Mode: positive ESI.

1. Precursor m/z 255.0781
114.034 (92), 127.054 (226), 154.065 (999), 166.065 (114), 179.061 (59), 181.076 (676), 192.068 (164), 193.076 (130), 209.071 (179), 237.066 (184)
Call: Ion C14H11N2O3+, likely [M+H]+ of C14H10N2O3; structure open. Confidence 0.98. Eluted at 266 s.
Structure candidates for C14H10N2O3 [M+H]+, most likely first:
4-oxo-7-pyrrol-1-yl-1H-quinoline-3-carboxylic acid, O=C(O)c1c[nH]c2cc(-n3cccc3)ccc2c1=O 0.16
4-oxo-2-(1H-pyrrol-2-yl)-3H-quinoline-3-carboxylic acid, O=C(O)C1C(=O)c2ccccc2N=C1c1ccc[nH]1 0.13
1-oxo-4-(1H-pyrrol-2-yl)-2H-isoquinoline-3-carboxylic acid, O=C(O)c1[nH]c(=O)c2ccccc2c1-c1ccc[nH]1 0.05
2-oxo-7-pyrrol-1-yl-1H-quinoline-3-carboxylic acid, O=C(O)c1cc2ccc(-n3cccc3)cc2[nH]c1=O 0.04
O=C1Nc2ccccc2C1=Cc1cc(C(=O)O)c[nH]1 0.03
something else 0.59
Annotated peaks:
127.054 = C10H7+ (C4H4N2O3 lost)
154.065 = C11H8N+ (C3H3NO3 lost)
166.065 = C12H8N+ (C2H3NO3 lost)
179.061 = C12H7N2+ (C2H4O3 lost)
181.076 = C12H9N2+ (C2H2O3 lost)
192.068 = C13H8N2+•
193.076 = C13H9N2+ (CH2O3 lost)
209.071 = C13H9N2O+ (CH2O2 lost)
237.066 = C14H9N2O2+ (H2O lost)

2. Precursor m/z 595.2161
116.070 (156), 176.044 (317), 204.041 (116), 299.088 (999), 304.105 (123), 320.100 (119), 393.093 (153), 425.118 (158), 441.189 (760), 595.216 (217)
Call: Unassigned. Eluted at 277 s.

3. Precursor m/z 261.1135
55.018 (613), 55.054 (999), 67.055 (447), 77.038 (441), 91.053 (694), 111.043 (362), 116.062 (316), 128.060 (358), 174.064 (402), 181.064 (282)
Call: Ion formula C15H17O4+; adduct and structure open. Confidence 0.99. Eluted at 272 s.
Annotated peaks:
55.018 = C3H3O+
55.054 = C4H7+
67.055 = C5H7+ (C10H10O4 lost)
77.038 = C6H5+ (C9H12O4 lost)
91.053 = C7H7+ (C8H10O4 lost)
111.043 = C6H7O2+ (C9H10O2 lost)
116.062 = C9H8+•
128.060 = C10H8+•
181.064 = C13H9O+ (C2H8O3 lost)

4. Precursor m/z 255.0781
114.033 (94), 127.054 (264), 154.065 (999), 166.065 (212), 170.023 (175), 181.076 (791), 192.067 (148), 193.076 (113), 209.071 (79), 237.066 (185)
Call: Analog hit: methyl 1-oxo-4-(1H-pyrrol-2-yl)-2H-isoquinoline-3-carboxylate | COC(=O)c1[nH]c(=O)c2ccccc2c1-c1ccc[nH]1 | [M+H]+ | delta -14.0157 | -CH2. Formula C14H10N2O3, [M+H]+. Probably one CH2 fewer (demethylated form or lower homolog); the site is not known. Eluted at 272 s.
Annotated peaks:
127.054 = C10H7+ (C4H4N2O3 lost)
154.065 = C11H8N+ (C3H3NO3 lost)
166.065 = C12H8N+ (C2H3NO3 lost)
181.076 = C12H9N2+ (C2H2O3 lost)
192.067 = C13H8N2+•
193.076 = C13H9N2+ (CH2O3 lost)
209.071 = C13H9N2O+ (CH2O2 lost)
237.066 = C14H9N2O2+ (H2O lost)

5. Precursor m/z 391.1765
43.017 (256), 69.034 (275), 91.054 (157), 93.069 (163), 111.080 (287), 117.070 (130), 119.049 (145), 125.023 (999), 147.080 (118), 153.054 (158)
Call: Ion C21H27O7+, likely [M+H]+ of C21H26O7; structure open. Confidence 0.93. Eluted at 278 s.
Structure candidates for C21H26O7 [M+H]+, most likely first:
COc1cc(C=CC=CC=CC2OC3OC(C)C(C)(O)C3(C)C2O)oc(=O)c1 (in silico) 0.09
Cc1c(O)cc(=O)oc1C=CC=CC=CC1OC2OC(C)C(C)(O)C2(C)C1O (in silico) 0.04
something else 0.87
Annotated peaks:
43.017 = C2H3O+
69.034 = C4H5O+
91.054 = C7H7+
93.069 = C7H9+
111.080 = C7H11O+
117.070 = C9H9+
119.049 = C8H7O+
125.023 = C6H5O3+
147.080 = C10H11O+
153.054 = C8H9O3+

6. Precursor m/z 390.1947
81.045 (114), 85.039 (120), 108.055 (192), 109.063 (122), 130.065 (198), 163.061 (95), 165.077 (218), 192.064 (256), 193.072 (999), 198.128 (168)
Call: [M+H]+ of Roquefortine C (C22H23N5O2); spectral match. C=CC(C)(C)C12CC3C(=O)NC(=Cc4c[nH]cn4)C(=O)N3C1Nc1ccccc12 Could also be C=CC(C)(C)C12Cc3c(O)nc(Cc4c[nH]cn4)c(=O)n3C1Nc1ccccc12. Eluted at 285 s.
Annotated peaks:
81.045 = C4H5N2+
85.039 = C3H5N2O+
108.055 = C5H6N3+
109.063 = C5H7N3+•
130.065 = C9H8N+
163.061 = C7H7N4O+
165.077 = C7H9N4O+
192.064 = C8H8N4O2+•
193.072 = C8H9N4O2+ (C14H15N lost)
198.128 = C14H16N+ (C8H8N4O2 lost)

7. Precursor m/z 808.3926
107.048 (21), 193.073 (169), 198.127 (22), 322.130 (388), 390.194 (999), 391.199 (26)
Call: Not annotated. Eluted at 287 s.

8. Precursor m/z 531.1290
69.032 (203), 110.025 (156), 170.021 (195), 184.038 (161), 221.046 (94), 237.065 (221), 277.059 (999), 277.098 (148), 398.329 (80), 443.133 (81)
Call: Unknown. Eluted at 267 s.

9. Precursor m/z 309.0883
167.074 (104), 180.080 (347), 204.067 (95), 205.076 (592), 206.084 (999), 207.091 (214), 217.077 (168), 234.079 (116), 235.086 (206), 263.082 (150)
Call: Ion C17H13N2O4+, likely [M+H]+ of C17H12N2O4; structure open. Confidence 0.97. Eluted at 269 s.
Structure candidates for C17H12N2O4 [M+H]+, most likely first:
Flazin, O=C(O)c1cc2c([nH]c3ccccc32)c(-c2ccc(CO)o2)n1 0.47
O=C1c2ccncc2-c2[nH]c(=O)c3cc(CO)c(CO)cc3c21 0.08
O=C1c2ncccc2-c2[nH]c(=O)c3cc(CO)c(CO)cc3c21 0.07
O=C1c2cnccc2-c2[nH]c(=O)c3cc(CO)c(CO)cc3c21 0.06
Cc1c(C(=O)O)cc2n(c1=O)C(O)c1cc3ccccc3nc1-2 (in silico) 0.03
something else 0.29
Annotated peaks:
180.080 = C13H10N+ (C4H3NO4 lost)
205.076 = C14H9N2+ (C3H4O4 lost)
206.084 = C14H10N2+•
207.091 = C14H11N2+ (C3H2O4 lost)
217.077 = C15H9N2+ (C2H4O4 lost)
234.079 = C15H10N2O+•
235.086 = C15H11N2O+ (C2H2O3 lost)
263.082 = C16H11N2O2+ (CH2O2 lost)

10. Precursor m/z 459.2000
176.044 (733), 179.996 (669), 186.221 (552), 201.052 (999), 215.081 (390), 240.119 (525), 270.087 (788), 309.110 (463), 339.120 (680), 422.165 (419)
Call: Unknown. Eluted at 260 s.

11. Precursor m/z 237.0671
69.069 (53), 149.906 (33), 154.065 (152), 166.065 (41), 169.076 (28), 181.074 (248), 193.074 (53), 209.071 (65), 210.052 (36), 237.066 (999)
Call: Ion formula C14H9N2O2+; adduct and structure open. Confidence 0.99. Eluted at 273 s.
Annotated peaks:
154.065 = C11H8N+ (C3HNO2 lost)
166.065 = C12H8N+ (C2HNO2 lost)
181.074 = C12H9N2+ (C2O2 lost)
193.074 = C13H9N2+ (CO2 lost)
209.071 = C13H9N2O+ (CO lost)
237.066 = C14H9N2O2+ (precursor)

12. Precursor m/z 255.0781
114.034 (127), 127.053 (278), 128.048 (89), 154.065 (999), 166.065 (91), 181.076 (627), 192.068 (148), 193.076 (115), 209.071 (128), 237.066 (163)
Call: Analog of methyl 1-oxo-4-(1H-pyrrol-2-yl)-2H-isoquinoline-3-carboxylate (COC(=O)c1[nH]c(=O)c2ccccc2c1-c1ccc[nH]1); mass difference -14.0157, -CH2. So [M+H]+ of C14H10N2O3. Likely change: one CH2 fewer (demethylated form or lower homolog). Eluted at 268 s.
Annotated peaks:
127.053 = C10H7+ (C4H4N2O3 lost)
128.048 = C9H6N+ (C5H5NO3 lost)
154.065 = C11H8N+ (C3H3NO3 lost)
166.065 = C12H8N+ (C2H3NO3 lost)
181.076 = C12H9N2+ (C2H2O3 lost)
192.068 = C13H8N2+•
193.076 = C13H9N2+ (CH2O3 lost)
209.071 = C13H9N2O+ (CH2O2 lost)
237.066 = C14H9N2O2+ (H2O lost)

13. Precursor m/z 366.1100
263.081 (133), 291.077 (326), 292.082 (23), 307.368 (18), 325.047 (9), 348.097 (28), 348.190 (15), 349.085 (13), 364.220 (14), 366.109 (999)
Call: Ion C19H16N3O5+, likely [M+H]+ of C19H15N3O5; structure open. Confidence 0.96. Eluted at 282 s.
Structure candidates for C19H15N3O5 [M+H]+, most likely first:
O=C(O)CNC(=O)c1cc2c([nH]c3ccccc32)c(-c2ccc(CO)o2)n1 (in silico) 0.14
O=C(O)CNC(=O)c1cccc(Nc2c(Nc3ccccc3)c(=O)c2=O)c1 0.05
O=C(O)CNC(=O)c1nc(-c2ccc(Oc3ccccc3)cn2)ccc1O 0.04
something else 0.77
Annotated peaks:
263.081 = C16H11N2O2+ (C3H5NO3 lost)
291.077 = C17H11N2O3+ (C2H5NO2 lost)
348.097 = C19H14N3O4+ (H2O lost)
366.109 = C19H16N3O5+ (precursor)

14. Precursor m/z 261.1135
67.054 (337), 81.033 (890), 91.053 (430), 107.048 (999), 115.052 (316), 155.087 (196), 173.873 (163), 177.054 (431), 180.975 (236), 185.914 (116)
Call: Tentative composition C15H17O4+. Confidence 0.87. Eluted at 274 s.
Annotated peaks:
67.054 = C5H7+ (C10H10O4 lost)
81.033 = C5H5O+ (C10H12O3 lost)
91.053 = C7H7+ (C8H10O4 lost)
107.048 = C7H7O+ (C8H10O3 lost)
177.054 = C10H9O3+ (C5H8O lost)

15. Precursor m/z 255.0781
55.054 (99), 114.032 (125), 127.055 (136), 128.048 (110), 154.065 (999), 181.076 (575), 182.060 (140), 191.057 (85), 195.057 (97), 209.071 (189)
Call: Ion C14H11N2O3+, likely [M+H]+ of C14H10N2O3; structure open. Confidence 0.96. Eluted at 276 s.
Structure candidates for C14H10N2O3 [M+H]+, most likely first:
4-oxo-7-pyrrol-1-yl-1H-quinoline-3-carboxylic acid, O=C(O)c1c[nH]c2cc(-n3cccc3)ccc2c1=O 0.16
4-oxo-2-(1H-pyrrol-2-yl)-3H-quinoline-3-carboxylic acid, O=C(O)C1C(=O)c2ccccc2N=C1c1ccc[nH]1 0.13
1-oxo-4-(1H-pyrrol-2-yl)-2H-isoquinoline-3-carboxylic acid, O=C(O)c1[nH]c(=O)c2ccccc2c1-c1ccc[nH]1 0.05
2-oxo-7-pyrrol-1-yl-1H-quinoline-3-carboxylic acid, O=C(O)c1cc2ccc(-n3cccc3)cc2[nH]c1=O 0.04
O=C1Nc2ccccc2C1=Cc1cc(C(=O)O)c[nH]1 0.03
something else 0.59
Annotated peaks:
127.055 = C10H7+ (C4H4N2O3 lost)
128.048 = C9H6N+ (C5H5NO3 lost)
154.065 = C11H8N+ (C3H3NO3 lost)
181.076 = C12H9N2+ (C2H2O3 lost)
182.060 = C12H8NO+ (C2H3NO2 lost)
209.071 = C13H9N2O+ (CH2O2 lost)

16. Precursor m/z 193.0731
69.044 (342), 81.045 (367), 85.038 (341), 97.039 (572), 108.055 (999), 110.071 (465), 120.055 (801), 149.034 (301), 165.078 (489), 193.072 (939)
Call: Ion formula C8H9N4O2+; adduct and structure open. Confidence 1.00. Eluted at 288 s.
Annotated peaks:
69.044 = C3H5N2+ (C5H4N2O2 lost)
81.045 = C4H5N2+ (C4H4N2O2 lost)
85.038 = C3H5N2O+ (C5H4N2O lost)
97.039 = C4H5N2O+ (C4H4N2O lost)
108.055 = C5H6N3+ (C3H3NO2 lost)
110.071 = C5H8N3+ (C3HNO2 lost)
120.055 = C6H6N3+ (C2H3NO2 lost)
149.034 = C7H5N2O2+ (CH4N2 lost)
165.078 = C7H9N4O+ (CO lost)
193.072 = C8H9N4O2+ (precursor)

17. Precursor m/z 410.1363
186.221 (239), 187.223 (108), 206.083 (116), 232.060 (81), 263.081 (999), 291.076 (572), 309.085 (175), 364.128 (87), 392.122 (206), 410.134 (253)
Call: Ion C21H20N3O6+, likely [M+H]+ of C21H19N3O6; structure open. Confidence 0.91. Eluted at 278 s.
Annotated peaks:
206.083 = C14H10N2+•
232.060 = C12H10NO4+ (C9H10N2O2 lost)
263.081 = C16H11N2O2+ (C5H9NO4 lost)
291.076 = C17H11N2O3+ (C4H9NO3 lost)
309.085 = C17H13N2O4+ (C4H7NO2 lost)
364.128 = C20H18N3O4+ (CH2O2 lost)
392.122 = C21H18N3O5+ (H2O lost)
410.134 = C21H20N3O6+ (precursor)

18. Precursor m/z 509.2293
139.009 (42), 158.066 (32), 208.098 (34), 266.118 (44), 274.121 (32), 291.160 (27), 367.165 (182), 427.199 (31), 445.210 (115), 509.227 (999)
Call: Not annotated. Eluted at 258 s.

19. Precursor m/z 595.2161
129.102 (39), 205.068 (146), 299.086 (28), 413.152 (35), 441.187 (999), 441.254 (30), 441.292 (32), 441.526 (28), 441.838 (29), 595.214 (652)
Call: Unassigned. Eluted at 280 s.

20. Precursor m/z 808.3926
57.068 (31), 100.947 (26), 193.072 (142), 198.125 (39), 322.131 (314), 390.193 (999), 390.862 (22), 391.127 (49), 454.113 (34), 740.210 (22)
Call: Not annotated. Eluted at 289 s.

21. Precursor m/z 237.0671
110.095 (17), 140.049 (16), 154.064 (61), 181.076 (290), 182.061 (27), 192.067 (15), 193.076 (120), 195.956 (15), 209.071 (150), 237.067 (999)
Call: Ion formula C14H9N2O2+; adduct and structure open. Confidence 1.00. Eluted at 271 s.
Annotated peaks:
140.049 = C10H6N+ (C4H3NO2 lost)
154.064 = C11H8N+ (C3HNO2 lost)
181.076 = C12H9N2+ (C2O2 lost)
182.061 = C12H8NO+ (C2HNO lost)
193.076 = C13H9N2+ (CO2 lost)
209.071 = C13H9N2O+ (CO lost)
237.067 = C14H9N2O2+ (precursor)

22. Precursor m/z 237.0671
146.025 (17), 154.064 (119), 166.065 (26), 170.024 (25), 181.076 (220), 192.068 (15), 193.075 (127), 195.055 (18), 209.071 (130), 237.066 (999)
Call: Ion formula C14H9N2O2+; adduct and structure open. Confidence 1.00. Eluted at 268 s.
Annotated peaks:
154.064 = C11H8N+ (C3HNO2 lost)
166.065 = C12H8N+ (C2HNO2 lost)
181.076 = C12H9N2+ (C2O2 lost)
193.075 = C13H9N2+ (CO2 lost)
195.055 = C12H7N2O+ (C2H2O lost)
209.071 = C13H9N2O+ (CO lost)
237.066 = C14H9N2O2+ (precursor)

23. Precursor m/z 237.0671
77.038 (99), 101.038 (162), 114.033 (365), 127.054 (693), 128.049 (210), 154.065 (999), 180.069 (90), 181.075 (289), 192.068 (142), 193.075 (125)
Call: Ion formula C14H9N2O2+; adduct and structure open. Confidence 0.98. Eluted at 268 s.
Annotated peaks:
77.038 = C6H5+ (C8H4N2O2 lost)
101.038 = C8H5+ (C6H4N2O2 lost)
127.054 = C10H7+ (C4H2N2O2 lost)
128.049 = C9H6N+ (C5H3NO2 lost)
154.065 = C11H8N+ (C3HNO2 lost)
181.075 = C12H9N2+ (C2O2 lost)
192.068 = C13H8N2+•
193.075 = C13H9N2+ (CO2 lost)

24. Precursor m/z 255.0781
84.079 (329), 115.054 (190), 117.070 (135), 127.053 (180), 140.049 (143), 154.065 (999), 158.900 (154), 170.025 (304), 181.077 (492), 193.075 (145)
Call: Ion C14H11N2O3+, likely [M+H]+ of C14H10N2O3; structure open. Confidence 0.99. Eluted at 279 s.
Structure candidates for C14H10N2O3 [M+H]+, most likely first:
1-oxo-4-(1H-pyrrol-2-yl)-2H-isoquinoline-3-carboxylic acid, O=C(O)c1[nH]c(=O)c2ccccc2c1-c1ccc[nH]1 0.45
Penicinoline, O=C(O)c1c(-c2ccc[nH]2)[nH]c2ccccc2c1=O 0.17
O=C1Nc2ccccc2C1=Cc1cc(C(=O)O)c[nH]1 0.05
4-oxo-7-pyrrol-1-yl-1H-quinoline-3-carboxylic acid, O=C(O)c1c[nH]c2cc(-n3cccc3)ccc2c1=O 0.05
something else 0.28
Annotated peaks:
115.054 = C9H7+ (C5H4N2O3 lost)
127.053 = C10H7+ (C4H4N2O3 lost)
140.049 = C10H6N+ (C4H5NO3 lost)
154.065 = C11H8N+ (C3H3NO3 lost)
193.075 = C13H9N2+ (CH2O3 lost)

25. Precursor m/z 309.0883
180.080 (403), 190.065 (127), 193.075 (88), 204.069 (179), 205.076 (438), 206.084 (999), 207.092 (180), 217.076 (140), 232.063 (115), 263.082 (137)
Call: Ion C17H13N2O4+, likely [M+H]+ of C17H12N2O4; structure open. Confidence 0.98. Eluted at 267 s.
Structure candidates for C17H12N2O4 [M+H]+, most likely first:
Flazin, O=C(O)c1cc2c([nH]c3ccccc32)c(-c2ccc(CO)o2)n1 0.47
O=C1c2ccncc2-c2[nH]c(=O)c3cc(CO)c(CO)cc3c21 0.08
O=C1c2ncccc2-c2[nH]c(=O)c3cc(CO)c(CO)cc3c21 0.07
O=C1c2cnccc2-c2[nH]c(=O)c3cc(CO)c(CO)cc3c21 0.06
Cc1c(C(=O)O)cc2n(c1=O)C(O)c1cc3ccccc3nc1-2 (in silico) 0.03
something else 0.29
Annotated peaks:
180.080 = C13H10N+ (C4H3NO4 lost)
190.065 = C14H8N+ (C3H5NO4 lost)
193.075 = C13H9N2+ (C4H4O4 lost)
204.069 = C14H8N2+•
205.076 = C14H9N2+ (C3H4O4 lost)
206.084 = C14H10N2+•
207.092 = C14H11N2+ (C3H2O4 lost)
217.076 = C15H9N2+ (C2H4O4 lost)
232.063 = C15H8N2O+•
263.082 = C16H11N2O2+ (CH2O2 lost)

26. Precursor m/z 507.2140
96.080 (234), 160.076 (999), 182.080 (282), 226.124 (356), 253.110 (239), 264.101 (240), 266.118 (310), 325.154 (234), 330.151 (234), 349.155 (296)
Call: Not annotated. Eluted at 261 s.

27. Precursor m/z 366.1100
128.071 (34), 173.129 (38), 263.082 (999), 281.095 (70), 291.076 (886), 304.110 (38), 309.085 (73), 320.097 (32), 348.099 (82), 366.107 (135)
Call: Ion C19H16N3O5+, likely [M+H]+ of C19H15N3O5; structure open. Confidence 0.96. Eluted at 281 s.
Structure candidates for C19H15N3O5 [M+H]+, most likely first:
O=C(O)CNC(=O)c1cc2c([nH]c3ccccc32)c(-c2ccc(CO)o2)n1 (in silico) 0.14
O=C(O)CNC(=O)c1cccc(Nc2c(Nc3ccccc3)c(=O)c2=O)c1 0.05
O=C(O)CNC(=O)c1nc(-c2ccc(Oc3ccccc3)cn2)ccc1O 0.04
something else 0.77
Annotated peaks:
263.082 = C16H11N2O2+ (C3H5NO3 lost)
291.076 = C17H11N2O3+ (C2H5NO2 lost)
309.085 = C17H13N2O4+ (C2H3NO lost)
348.099 = C19H14N3O4+ (H2O lost)
366.107 = C19H16N3O5+ (precursor)

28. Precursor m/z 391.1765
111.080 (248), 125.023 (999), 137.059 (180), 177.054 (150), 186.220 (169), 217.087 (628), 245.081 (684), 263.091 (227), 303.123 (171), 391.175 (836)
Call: Ion C21H27O7+, likely [M+H]+ of C21H26O7; structure open. Confidence 0.91. Eluted at 278 s.
Structure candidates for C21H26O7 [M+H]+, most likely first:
COc1cc(C=CC=CC=CC2OC3OC(C)C(C)(O)C3(C)C2O)oc(=O)c1 (in silico) 0.11
Cc1c(O)cc(=O)oc1C=CC=CC=CC1OC2OC(C)C(C)(O)C2(C)C1O (in silico) 0.04
something else 0.85
Annotated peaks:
111.080 = C7H11O+
125.023 = C6H5O3+
137.059 = C8H9O2+
177.054 = C10H9O3+
245.081 = C14H13O4+ (C7H14O3 lost)
263.091 = C14H15O5+ (C7H12O2 lost)
303.123 = C17H19O5+ (C4H8O2 lost)
391.175 = C21H27O7+ (precursor)

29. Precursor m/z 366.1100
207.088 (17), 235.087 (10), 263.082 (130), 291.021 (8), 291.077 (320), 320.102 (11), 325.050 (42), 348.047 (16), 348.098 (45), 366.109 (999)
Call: Ion C19H16N3O5+, likely [M+H]+ of C19H15N3O5; structure open. Confidence 0.96. Eluted at 281 s.
Structure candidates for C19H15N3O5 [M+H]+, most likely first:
O=C(O)CNC(=O)c1cc2c([nH]c3ccccc32)c(-c2ccc(CO)o2)n1 (in silico) 0.14
O=C(O)CNC(=O)c1cccc(Nc2c(Nc3ccccc3)c(=O)c2=O)c1 0.05
O=C(O)CNC(=O)c1nc(-c2ccc(Oc3ccccc3)cn2)ccc1O 0.04
something else 0.77
Annotated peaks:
263.082 = C16H11N2O2+ (C3H5NO3 lost)
291.077 = C17H11N2O3+ (C2H5NO2 lost)
348.098 = C19H14N3O4+ (H2O lost)
366.109 = C19H16N3O5+ (precursor)

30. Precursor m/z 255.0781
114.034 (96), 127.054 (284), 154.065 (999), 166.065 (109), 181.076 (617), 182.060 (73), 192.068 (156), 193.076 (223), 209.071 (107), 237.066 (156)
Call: Ion formula C14H11N2O3+; adduct and structure open. Confidence 1.00. Eluted at 270 s.
Annotated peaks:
127.054 = C10H7+ (C4H4N2O3 lost)
154.065 = C11H8N+ (C3H3NO3 lost)
166.065 = C12H8N+ (C2H3NO3 lost)
181.076 = C12H9N2+ (C2H2O3 lost)
182.060 = C12H8NO+ (C2H3NO2 lost)
192.068 = C13H8N2+•
193.076 = C13H9N2+ (CH2O3 lost)
209.071 = C13H9N2O+ (CH2O2 lost)
237.066 = C14H9N2O2+ (H2O lost)

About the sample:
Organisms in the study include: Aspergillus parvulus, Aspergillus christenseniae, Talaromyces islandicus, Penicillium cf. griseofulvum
Acquired on: 6545 Q-TOF LC/MS
Data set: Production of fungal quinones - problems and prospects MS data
Tags: Penicillium, quinones, toluquinone, terreic acid, anthraquinones
MassIVE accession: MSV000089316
